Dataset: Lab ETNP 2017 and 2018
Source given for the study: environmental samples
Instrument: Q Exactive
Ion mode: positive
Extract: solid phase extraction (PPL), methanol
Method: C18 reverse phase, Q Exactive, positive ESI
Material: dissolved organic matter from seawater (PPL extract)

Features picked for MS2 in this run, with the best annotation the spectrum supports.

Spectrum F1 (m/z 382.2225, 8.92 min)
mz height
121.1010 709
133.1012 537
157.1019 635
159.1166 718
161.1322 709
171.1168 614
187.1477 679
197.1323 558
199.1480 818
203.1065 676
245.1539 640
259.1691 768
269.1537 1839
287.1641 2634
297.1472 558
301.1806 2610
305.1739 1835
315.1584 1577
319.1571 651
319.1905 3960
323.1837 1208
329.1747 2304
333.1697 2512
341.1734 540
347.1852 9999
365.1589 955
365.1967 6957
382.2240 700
Ion C20H32NO6+, likely [M+NH4]+ of C20H28O6; structure open. Confidence 0.96.
Assigned peaks: 121.1010 C9H13+; 133.1012 C10H13+; 157.1019 C12H13+; 159.1166 C12H15+; 161.1322 C12H17+; 171.1168 C13H15+; 187.1477 C14H19+; 197.1323 C15H17+; 199.1480 C15H19+; 203.1065 C13H15O2+; 245.1539 C16H21O2+; 259.1691 C17H23O2+; 269.1537 C18H21O2+; 287.1641 C18H23O3+; 297.1472 C19H21O3+; 301.1806 C19H25O3+; 305.1739 C18H25O4+; 315.1584 C19H23O4+; 319.1905 C19H27O4+; 329.1747 C20H25O4+; 333.1697 C19H25O5+; 347.1852 C20H27O5+; 365.1967 C20H29O6+; 382.2240 precursor

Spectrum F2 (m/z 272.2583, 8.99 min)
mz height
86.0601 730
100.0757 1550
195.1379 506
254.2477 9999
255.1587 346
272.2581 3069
Ion C16H34NO2+, likely [M+H]+ of C16H33NO2; structure open. Confidence 0.80.
Possible structures for C16H33NO2 [M+H]+ (probability): CCCCCCCCCCCCN1CCOC(O)C1 (in silico) 0.11; not listed 0.89
Assigned peaks: 86.0601 C4H8NO+; 100.0757 C5H10NO+; 254.2477 C16H32NO+; 272.2581 precursor

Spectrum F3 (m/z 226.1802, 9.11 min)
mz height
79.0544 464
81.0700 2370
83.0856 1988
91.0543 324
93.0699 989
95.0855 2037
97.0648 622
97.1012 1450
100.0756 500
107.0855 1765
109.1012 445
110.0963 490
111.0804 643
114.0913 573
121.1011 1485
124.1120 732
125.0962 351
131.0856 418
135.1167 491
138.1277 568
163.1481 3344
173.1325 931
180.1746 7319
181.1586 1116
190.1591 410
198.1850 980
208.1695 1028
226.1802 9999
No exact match. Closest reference: Brassylic acid, O=C(O)CCCCCCCCCCCC(=O)O ([M+H-H2O]+ 227.1642), shifted by -0.9840 (+HN -O). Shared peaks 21, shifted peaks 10. Ion formula C13H24NO2+. Likely change: O replaced by NH (such as acid to amide). Treat the relationship as a lead only.
Assigned peaks: 79.0544 C6H7+; 81.0700 C6H9+; 83.0856 C6H11+; 91.0543 C7H7+; 93.0699 C7H9+; 95.0855 C7H11+; 97.0648 C6H9O+; 97.1012 C7H13+; 100.0756 C5H10NO+; 107.0855 C8H11+; 109.1012 C8H13+; 110.0963 C7H12N+; 111.0804 C7H11O+; 114.0913 C6H12NO+; 121.1011 C9H13+; 124.1120 C8H14N+; 125.0962 C8H13O+; 131.0856 C10H11+; 135.1167 C10H15+; 138.1277 C9H16N+; 163.1481 C12H19+; 173.1325 C13H17+; 180.1746 C12H22N+; 181.1586 C12H21O+; 190.1591 C13H20N+; 208.1695 C13H22NO+; 226.1802 precursor

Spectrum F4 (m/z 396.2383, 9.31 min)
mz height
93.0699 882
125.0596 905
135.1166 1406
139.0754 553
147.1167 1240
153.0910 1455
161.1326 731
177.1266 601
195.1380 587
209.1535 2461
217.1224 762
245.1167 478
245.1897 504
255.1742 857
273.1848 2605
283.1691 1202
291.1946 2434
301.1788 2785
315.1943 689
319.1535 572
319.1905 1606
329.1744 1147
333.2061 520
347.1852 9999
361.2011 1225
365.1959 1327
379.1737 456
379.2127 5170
Ion C21H34NO6+, likely [M+NH4]+ of C21H30O6; structure open. Confidence 0.97.
Assigned peaks: 93.0699 C7H9+; 125.0596 C7H9O2+; 135.1166 C10H15+; 139.0754 C8H11O2+; 147.1167 C11H15+; 153.0910 C9H13O2+; 161.1326 C12H17+; 177.1266 C12H17O+; 195.1380 C12H19O2+; 209.1535 C13H21O2+; 217.1224 C14H17O2+; 245.1897 C17H25O+; 255.1742 C18H23O+; 273.1848 C18H25O2+; 283.1691 C19H23O2+; 291.1946 C18H27O3+; 301.1788 C19H25O3+; 315.1943 C20H27O3+; 319.1535 C18H23O5+; 319.1905 C19H27O4+; 329.1744 C20H25O4+; 333.2061 C20H29O4+; 347.1852 C20H27O5+; 361.2011 C21H29O5+; 365.1959 C20H29O6+; 379.2127 C21H31O6+

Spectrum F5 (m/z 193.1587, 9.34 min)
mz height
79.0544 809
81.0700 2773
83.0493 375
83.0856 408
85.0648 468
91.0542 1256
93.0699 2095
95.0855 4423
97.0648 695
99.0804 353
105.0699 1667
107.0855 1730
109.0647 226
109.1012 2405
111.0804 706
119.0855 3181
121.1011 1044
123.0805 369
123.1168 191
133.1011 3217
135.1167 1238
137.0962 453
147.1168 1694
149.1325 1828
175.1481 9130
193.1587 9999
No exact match. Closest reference: FA 14:1 ([M+H-H2O]+ 209.1900), shifted by -16.0313 (-CH4). 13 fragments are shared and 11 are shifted. That gives C13H21O+. Treat the relationship as a lead only.
Assigned peaks: 79.0544 C6H7+; 81.0700 C6H9+; 83.0493 C5H7O+; 83.0856 C6H11+; 85.0648 C5H9O+; 91.0542 C7H7+; 93.0699 C7H9+; 95.0855 C7H11+; 97.0648 C6H9O+; 99.0804 C6H11O+; 105.0699 C8H9+; 107.0855 C8H11+; 109.0647 C7H9O+; 109.1012 C8H13+; 111.0804 C7H11O+; 119.0855 C9H11+; 121.1011 C9H13+; 123.0805 C8H11O+; 123.1168 C9H15+; 133.1011 C10H13+; 135.1167 C10H15+; 137.0962 C9H13O+; 147.1168 C11H15+; 149.1325 C11H17+; 175.1481 C13H19+; 193.1587 precursor

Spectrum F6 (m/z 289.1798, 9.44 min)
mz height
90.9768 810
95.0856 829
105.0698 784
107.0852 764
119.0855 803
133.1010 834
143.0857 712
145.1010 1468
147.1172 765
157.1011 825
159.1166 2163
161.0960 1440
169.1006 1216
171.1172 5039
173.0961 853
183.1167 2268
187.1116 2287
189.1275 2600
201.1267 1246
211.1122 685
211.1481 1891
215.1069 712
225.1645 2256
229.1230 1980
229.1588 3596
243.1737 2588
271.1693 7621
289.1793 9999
Composition C18H25O3+; not identified further. Confidence 1.00.
Assigned peaks: 95.0856 C7H11+; 105.0698 C8H9+; 107.0852 C8H11+; 119.0855 C9H11+; 133.1010 C10H13+; 143.0857 C11H11+; 145.1010 C11H13+; 147.1172 C11H15+; 157.1011 C12H13+; 159.1166 C12H15+; 161.0960 C11H13O+; 169.1006 C13H13+; 171.1172 C13H15+; 173.0961 C12H13O+; 183.1167 C14H15+; 187.1116 C13H15O+; 189.1275 C13H17O+; 201.1267 C14H17O+; 211.1122 C15H15O+; 211.1481 C16H19+; 215.1069 C14H15O2+; 225.1645 C17H21+; 229.1230 C15H17O2+; 229.1588 C16H21O+; 243.1737 C17H23O+; 271.1693 C18H23O2+; 289.1793 precursor

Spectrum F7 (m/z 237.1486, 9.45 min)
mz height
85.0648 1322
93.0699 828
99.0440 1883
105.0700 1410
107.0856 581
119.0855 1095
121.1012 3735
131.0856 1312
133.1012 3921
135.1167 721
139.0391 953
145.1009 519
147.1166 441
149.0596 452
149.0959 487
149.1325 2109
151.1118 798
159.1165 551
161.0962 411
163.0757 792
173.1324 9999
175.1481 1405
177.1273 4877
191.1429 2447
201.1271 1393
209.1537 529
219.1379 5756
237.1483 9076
Ion C14H21O3+, likely [M+H]+ of C14H20O3; structure open. Confidence 0.92.
Assigned peaks: 85.0648 C5H9O+; 93.0699 C7H9+; 99.0440 C5H7O2+; 105.0700 C8H9+; 107.0856 C8H11+; 119.0855 C9H11+; 121.1012 C9H13+; 131.0856 C10H11+; 133.1012 C10H13+; 135.1167 C10H15+; 139.0391 C7H7O3+; 145.1009 C11H13+; 147.1166 C11H15+; 149.0596 C9H9O2+; 149.0959 C10H13O+; 149.1325 C11H17+; 151.1118 C10H15O+; 159.1165 C12H15+; 161.0962 C11H13O+; 163.0757 C10H11O2+; 173.1324 C13H17+; 175.1481 C13H19+; 177.1273 C12H17O+; 191.1429 C13H19O+; 201.1271 C14H17O+; 209.1537 C13H21O2+; 219.1379 C14H19O2+; 237.1483 precursor

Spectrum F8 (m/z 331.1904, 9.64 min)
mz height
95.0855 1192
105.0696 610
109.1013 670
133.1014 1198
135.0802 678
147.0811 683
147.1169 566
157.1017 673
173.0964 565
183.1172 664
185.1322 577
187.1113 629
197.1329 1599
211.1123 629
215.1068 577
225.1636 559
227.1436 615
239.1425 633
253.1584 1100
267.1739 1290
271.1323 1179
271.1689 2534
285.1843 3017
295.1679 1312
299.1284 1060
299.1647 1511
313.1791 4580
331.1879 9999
Unassigned.

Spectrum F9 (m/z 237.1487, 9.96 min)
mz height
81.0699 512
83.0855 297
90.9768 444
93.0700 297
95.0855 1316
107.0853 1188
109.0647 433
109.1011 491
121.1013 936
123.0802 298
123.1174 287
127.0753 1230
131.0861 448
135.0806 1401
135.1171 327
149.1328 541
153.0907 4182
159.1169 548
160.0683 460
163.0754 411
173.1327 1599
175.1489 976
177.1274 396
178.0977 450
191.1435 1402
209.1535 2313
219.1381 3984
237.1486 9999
Composition C14H21O3+; not identified further. Confidence 1.00.
Assigned peaks: 81.0699 C6H9+; 83.0855 C6H11+; 93.0700 C7H9+; 95.0855 C7H11+; 107.0853 C8H11+; 109.0647 C7H9O+; 109.1011 C8H13+; 121.1013 C9H13+; 123.0802 C8H11O+; 123.1174 C9H15+; 127.0753 C7H11O2+; 131.0861 C10H11+; 135.0806 C9H11O+; 135.1171 C10H15+; 149.1328 C11H17+; 153.0907 C9H13O2+; 159.1169 C12H15+; 163.0754 C10H11O2+; 173.1327 C13H17+; 175.1489 C13H19+; 177.1274 C12H17O+; 191.1435 C13H19O+; 209.1535 C13H21O2+; 219.1381 C14H19O2+; 237.1486 precursor

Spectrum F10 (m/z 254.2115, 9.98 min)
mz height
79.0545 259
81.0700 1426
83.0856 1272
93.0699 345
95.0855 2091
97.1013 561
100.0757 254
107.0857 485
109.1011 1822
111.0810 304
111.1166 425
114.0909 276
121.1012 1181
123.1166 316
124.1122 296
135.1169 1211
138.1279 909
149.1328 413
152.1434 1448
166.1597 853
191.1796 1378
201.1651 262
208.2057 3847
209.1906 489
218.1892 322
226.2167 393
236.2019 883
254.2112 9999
Composition C15H28NO2+; not identified further. Confidence 0.99.
Assigned peaks: 79.0545 C6H7+; 81.0700 C6H9+; 83.0856 C6H11+; 93.0699 C7H9+; 95.0855 C7H11+; 97.1013 C7H13+; 100.0757 C5H10NO+; 107.0857 C8H11+; 109.1011 C8H13+; 111.0810 C7H11O+; 111.1166 C8H15+; 114.0909 C6H12NO+; 121.1012 C9H13+; 123.1166 C9H15+; 124.1122 C8H14N+; 135.1169 C10H15+; 138.1279 C9H16N+; 149.1328 C11H17+; 152.1434 C10H18N+; 166.1597 C11H20N+; 191.1796 C14H23+; 208.2057 C14H26N+; 209.1906 C14H25O+; 226.2167 C14H28NO+; 236.2019 C15H26NO+; 254.2112 precursor

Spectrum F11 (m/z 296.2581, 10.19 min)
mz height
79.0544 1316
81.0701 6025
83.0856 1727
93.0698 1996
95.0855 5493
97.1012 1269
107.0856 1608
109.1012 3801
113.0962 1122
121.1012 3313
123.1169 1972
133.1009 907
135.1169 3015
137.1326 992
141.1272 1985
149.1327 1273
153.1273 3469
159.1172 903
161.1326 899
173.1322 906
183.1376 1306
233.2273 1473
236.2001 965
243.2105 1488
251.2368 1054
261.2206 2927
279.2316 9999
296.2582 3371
Composition C18H34NO2+; not identified further. Confidence 1.00.
Assigned peaks: 79.0544 C6H7+; 81.0701 C6H9+; 83.0856 C6H11+; 93.0698 C7H9+; 95.0855 C7H11+; 97.1012 C7H13+; 107.0856 C8H11+; 109.1012 C8H13+; 113.0962 C7H13O+; 121.1012 C9H13+; 123.1169 C9H15+; 133.1009 C10H13+; 135.1169 C10H15+; 137.1326 C10H17+; 141.1272 C9H17O+; 149.1327 C11H17+; 153.1273 C10H17O+; 159.1172 C12H15+; 161.1326 C12H17+; 183.1376 C11H19O2+; 233.2273 C17H29+; 236.2001 C15H26NO+; 243.2105 C18H27+; 251.2368 C17H31O+; 261.2206 C18H29O+; 279.2316 C18H31O2+; 296.2582 precursor

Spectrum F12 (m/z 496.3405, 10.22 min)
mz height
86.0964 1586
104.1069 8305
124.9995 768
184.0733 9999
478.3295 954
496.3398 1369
Lipid: LPC 16:0 (C24H50NO7P, [M+H]+).
Assigned peaks: 86.0964 C5H12N+; 104.1069 C5H14NO+; 124.9995 C2H6O4P+; 184.0733 C5H15NO4P+; 478.3295 C24H49NO6P+; 496.3398 precursor

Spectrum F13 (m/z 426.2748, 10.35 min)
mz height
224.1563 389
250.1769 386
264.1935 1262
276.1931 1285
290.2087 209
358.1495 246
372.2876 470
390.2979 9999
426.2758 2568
Unassigned.

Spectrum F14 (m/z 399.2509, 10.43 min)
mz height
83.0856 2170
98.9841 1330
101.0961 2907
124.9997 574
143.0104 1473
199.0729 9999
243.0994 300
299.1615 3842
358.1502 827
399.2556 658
[M+H]+, C18H39O7P, CCCCOCCOP(=O)(OCCOCCCC)OCCOCCCC, Tri(butoxyethyl)phosphate [level 2]. (Organic phosphoric acids and derivatives).
Assigned peaks: 83.0856 C6H11+; 98.9841 H4O4P+; 101.0961 C6H13O+ from *CCOCCCC; 124.9997 C2H6O4P+; 143.0104 C2H8O5P+; 199.0729 C6H16O5P+; 243.0994 C8H20O6P+; 299.1615 C12H28O6P+ from *OP(=O)(OCCOCCCC)OCCOCCCC

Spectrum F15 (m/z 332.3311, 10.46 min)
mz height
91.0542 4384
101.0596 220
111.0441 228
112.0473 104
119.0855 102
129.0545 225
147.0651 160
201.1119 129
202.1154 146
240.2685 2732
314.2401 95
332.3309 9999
Benzyl-dimethyl-tetradecylammonium, CCCCCCCCCCCCCC[N+](C)(C)Cc1ccccc1 or a close isomer (C23H42N, [M]+). Likely class: Benzene and substituted derivatives. Confidence 0.96.
Possible structures for C23H42N [M]+ (probability): Benzyl-dimethyl-tetradecylammonium, CCCCCCCCCCCCCC[N+](C)(C)Cc1ccccc1 0.96; not listed 0.04
Assigned peaks: 91.0542 C7H7+; 240.2685 C16H34N+; 332.3309 precursor

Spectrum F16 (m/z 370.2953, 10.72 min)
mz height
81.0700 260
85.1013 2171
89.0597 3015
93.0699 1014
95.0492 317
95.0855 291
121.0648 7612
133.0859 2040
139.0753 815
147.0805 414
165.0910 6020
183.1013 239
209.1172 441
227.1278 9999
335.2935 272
Ion C21H40NO4+, likely [M+NH4]+ of C21H36O4; structure open. Likely class: Phenol ethers. Confidence 0.99.
Possible structures for C21H36O4 [M+NH4]+ (probability): CCCCCCC(C)(C)c1ccc(OCCOCCOCCO)cc1 0.29; not listed 0.71
Assigned peaks: 85.1013 C6H13+; 93.0699 C7H9+; 121.0648 C8H9O+; 139.0753 C8H11O2+; 147.0805 C10H11O+; 165.0910 C10H13O2+; 227.1278 C12H19O4+

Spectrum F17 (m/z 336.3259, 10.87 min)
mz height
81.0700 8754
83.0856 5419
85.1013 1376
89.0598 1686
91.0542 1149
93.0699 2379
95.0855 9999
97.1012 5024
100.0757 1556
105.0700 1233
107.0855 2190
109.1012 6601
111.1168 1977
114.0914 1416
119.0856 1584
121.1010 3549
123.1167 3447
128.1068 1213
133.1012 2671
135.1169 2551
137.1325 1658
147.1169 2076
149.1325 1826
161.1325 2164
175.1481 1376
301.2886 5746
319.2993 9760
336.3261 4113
Ion C22H42NO+, likely [M+H]+ of C22H41NO; structure open. Confidence 0.95.
Assigned peaks: 81.0700 C6H9+; 83.0856 C6H11+; 85.1013 C6H13+; 91.0542 C7H7+; 93.0699 C7H9+; 95.0855 C7H11+; 97.1012 C7H13+; 100.0757 C5H10NO+; 105.0700 C8H9+; 107.0855 C8H11+; 109.1012 C8H13+; 111.1168 C8H15+; 114.0914 C6H12NO+; 119.0856 C9H11+; 121.1010 C9H13+; 123.1167 C9H15+; 128.1068 C7H14NO+; 133.1012 C10H13+; 135.1169 C10H15+; 137.1325 C10H17+; 147.1169 C11H15+; 149.1325 C11H17+; 161.1325 C12H17+; 175.1481 C13H19+; 301.2886 C22H37+; 319.2993 C22H39O+; 336.3261 precursor

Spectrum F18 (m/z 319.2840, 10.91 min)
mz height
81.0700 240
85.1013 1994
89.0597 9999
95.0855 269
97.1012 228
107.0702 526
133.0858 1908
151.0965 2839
Tentative: Triethylene Glycol Monododecyl Ether (C18H38O4, [M+H]+), CCCCCCCCCCCCOCCOCCOCCO, or a close isomer. Chain isomers are possible.
Assigned peaks: 85.1013 C6H13+; 97.1012 C7H13+; 107.0702 C4H11O3+; 151.0965 C6H15O4+

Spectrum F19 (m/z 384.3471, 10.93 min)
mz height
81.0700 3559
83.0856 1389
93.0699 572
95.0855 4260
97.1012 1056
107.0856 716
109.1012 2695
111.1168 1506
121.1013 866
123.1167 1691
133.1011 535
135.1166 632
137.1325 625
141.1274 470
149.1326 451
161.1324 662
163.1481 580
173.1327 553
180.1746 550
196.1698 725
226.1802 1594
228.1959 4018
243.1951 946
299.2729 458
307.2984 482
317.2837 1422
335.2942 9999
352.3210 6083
Ion C23H46NO3+, likely [M+H]+ of C23H45NO3; structure open. Confidence 0.75.
Assigned peaks: 81.0700 C6H9+; 83.0856 C6H11+; 93.0699 C7H9+; 95.0855 C7H11+; 97.1012 C7H13+; 107.0856 C8H11+; 109.1012 C8H13+; 111.1168 C8H15+; 121.1013 C9H13+; 123.1167 C9H15+; 133.1011 C10H13+; 135.1166 C10H15+; 137.1325 C10H17+; 141.1274 C9H17O+; 149.1326 C11H17+; 161.1324 C12H17+; 163.1481 C12H19+; 173.1327 C13H17+; 180.1746 C12H22N+; 196.1698 C12H22NO+; 226.1802 C13H24NO2+; 228.1959 C13H26NO2+; 243.1951 C14H27O3+; 299.2729 C22H35+; 307.2984 C21H39O+; 317.2837 C22H37O+; 335.2942 C22H39O2+; 352.3210 C22H42NO2+

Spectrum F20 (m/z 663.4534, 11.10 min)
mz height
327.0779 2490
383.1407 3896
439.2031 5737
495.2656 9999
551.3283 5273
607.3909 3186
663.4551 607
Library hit: Tris(2,4-di-tert-butylphenyl)phosphate; C42H63O4P; [M+H]+; CC(C)(C)c1ccc(OP(=O)(Oc2ccc(C(C)(C)C)cc2C(C)(C)C)Oc2ccc(C(C)(C)C)cc2C(C)(C)C)c(C(C)(C)C)c1. (Organic acids and derivatives / Organic phosphoric acids and derivatives).
Assigned peaks: 383.1407 C22H24O4P+; 439.2031 C26H32O4P+; 495.2656 C30H40O4P+; 551.3283 C34H48O4P+; 607.3909 C38H56O4P+; 663.4551 precursor

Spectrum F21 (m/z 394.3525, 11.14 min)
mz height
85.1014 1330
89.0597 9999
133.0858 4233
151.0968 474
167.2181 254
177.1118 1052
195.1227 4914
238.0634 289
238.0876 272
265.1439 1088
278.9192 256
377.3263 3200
Ion C21H48NO5+, likely [M+NH4]+ of C21H44O5; structure open. Likely class: Organooxygen compounds. Confidence 0.94.
Possible structures for C21H44O5 [M+NH4]+ (probability): 2-[2-[2-(2-tridecoxyethoxy)ethoxy]ethoxy]ethanol, CCCCCCCCCCCCCOCCOCCOCCOCCO 0.13; 2-[2-[2-(2-tridecan-7-yloxyethoxy)ethoxy]ethoxy]ethanol, CCCCCCC(CCCCCC)OCCOCCOCCOCCO 0.06; CCCCCCCCCCCC(C)OCCOCCOCCOCCO (in silico) 0.04; not listed 0.77
Assigned peaks: 85.1014 C6H13+; 151.0968 C6H15O4+; 195.1227 C8H19O5+; 377.3263 C21H45O5+

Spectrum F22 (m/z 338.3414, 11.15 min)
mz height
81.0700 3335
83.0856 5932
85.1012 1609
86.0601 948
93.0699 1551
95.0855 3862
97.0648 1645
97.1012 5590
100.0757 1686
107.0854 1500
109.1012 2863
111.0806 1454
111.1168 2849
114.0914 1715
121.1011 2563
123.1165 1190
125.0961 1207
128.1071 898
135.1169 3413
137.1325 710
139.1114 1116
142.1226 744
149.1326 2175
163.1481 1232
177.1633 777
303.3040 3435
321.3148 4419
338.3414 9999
Composition C22H44NO+; not identified further. Likely class: Fatty Acyls. Confidence 1.00.
Assigned peaks: 81.0700 C6H9+; 83.0856 C6H11+; 85.1012 C6H13+; 86.0601 C4H8NO+; 93.0699 C7H9+; 95.0855 C7H11+; 97.0648 C6H9O+; 97.1012 C7H13+; 100.0757 C5H10NO+; 107.0854 C8H11+; 109.1012 C8H13+; 111.0806 C7H11O+; 111.1168 C8H15+; 114.0914 C6H12NO+; 121.1011 C9H13+; 123.1165 C9H15+; 125.0961 C8H13O+; 128.1071 C7H14NO+; 135.1169 C10H15+; 137.1325 C10H17+; 139.1114 C9H15O+; 142.1226 C8H16NO+; 149.1326 C11H17+; 163.1481 C12H19+; 177.1633 C13H21+; 303.3040 C22H39+; 321.3148 C22H41O+; 338.3414 precursor
